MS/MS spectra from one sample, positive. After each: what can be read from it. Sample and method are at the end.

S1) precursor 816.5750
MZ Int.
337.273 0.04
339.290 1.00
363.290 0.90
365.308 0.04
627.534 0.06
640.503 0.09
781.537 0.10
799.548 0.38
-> Likely formula C44H79O10P ([M+NH4]+, ion C44H83NO10P+). Observed at 5.3 min.
Peak formulas, by exact mass: 337.273 = C21H37O3+; 339.290 = C21H39O3+; 363.290 = C23H39O3+; 627.534 = C41H71O4+ loss of C3H12NO6P; 781.537 = C44H78O9P+ loss of H2O + NH3; 799.548 = C44H80O10P+ loss of NH3

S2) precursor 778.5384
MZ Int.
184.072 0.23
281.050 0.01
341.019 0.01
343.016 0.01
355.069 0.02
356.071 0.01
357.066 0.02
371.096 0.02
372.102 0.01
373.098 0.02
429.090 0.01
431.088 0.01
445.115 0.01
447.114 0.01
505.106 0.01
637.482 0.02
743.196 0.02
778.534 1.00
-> phosphatidylcholine; PC 36:6; C44H76NO8P; [M+H]+. Observed at 5.4 min.
Peak formulas, by exact mass: 184.072 = C5H15NO4P+; 778.534 = precursor

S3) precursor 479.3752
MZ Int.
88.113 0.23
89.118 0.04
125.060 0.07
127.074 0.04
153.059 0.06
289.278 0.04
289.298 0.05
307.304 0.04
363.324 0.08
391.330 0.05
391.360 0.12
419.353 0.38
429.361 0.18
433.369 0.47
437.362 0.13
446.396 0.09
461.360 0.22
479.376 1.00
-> The ion is C29H51O5+. Observed at 5.4 min.
Peak formulas, by exact mass: 125.060 = C7H9O2+; 363.324 = C24H43O2+ loss of C5H8O3; 391.360 = C26H47O2+ loss of C3H4O3; 419.353 = C27H47O3+ loss of C2H4O2; 429.361 = C25H49O5+ loss of C4H2; 433.369 = C28H49O3+ loss of CH2O2; 437.362 = C27H49O4+ loss of C2H2O; 461.360 = C29H49O4+ loss of H2O; 479.376 = precursor

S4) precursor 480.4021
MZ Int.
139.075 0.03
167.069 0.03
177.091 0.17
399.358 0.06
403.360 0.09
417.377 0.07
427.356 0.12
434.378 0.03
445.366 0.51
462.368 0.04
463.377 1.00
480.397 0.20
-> Likely formula C29H50O4 ([M+NH4]+, ion C29H54NO4+). Observed at 5.5 min.
Peak formulas, by exact mass: 177.091 = C11H13O2+; 427.356 = C29H47O2+ loss of 2 H2O + NH3; 445.366 = C29H49O3+ loss of H2O + NH3; 463.377 = C29H51O4+ loss of NH3
Chance of each structure for C29H50O4 [M+NH4]+: CC1=C(CCC(C)(O)CCCC(C)CCCC(C)CCCC(C)C)C(=O)C2(C)OC2(C)C1=O 0.16; Alpha-Tocospiro A, CC(=O)C1(O)C(C)=C(C)C(=O)C12CCC(C)(CCCC(C)CCCC(C)CCCC(C)C)O2 0.15; CC1=C(C)C(=O)C2(CCC(C)(O)CCCC(C)CCCC(C)CCCC(C)C)OC2(C)C1=O 0.10; CC1=C2CCC(C)(CCCC(C)CCCC(C)CCCC(C)C)OC23OC3(C)C(C)(O)C1=O 0.07; CC(=O)C12OC(C)(CCCC(C)CCCC(C)CCCC(C)C)CCC1(O)C(=O)C(C)=C2C 0.05; something else 0.47

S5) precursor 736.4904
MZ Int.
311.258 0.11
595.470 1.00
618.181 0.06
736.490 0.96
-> Fragments are those of a phosphatidylethanolamine. Mass fits PE 36:6, C41H70NO8P, as [M+H]+. Observed at 5.5 min.
Peak formulas, by exact mass: 311.258 = C19H35O3+; 736.490 = precursor

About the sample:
This injection: method: positive mode; run type: pooled QC
Title: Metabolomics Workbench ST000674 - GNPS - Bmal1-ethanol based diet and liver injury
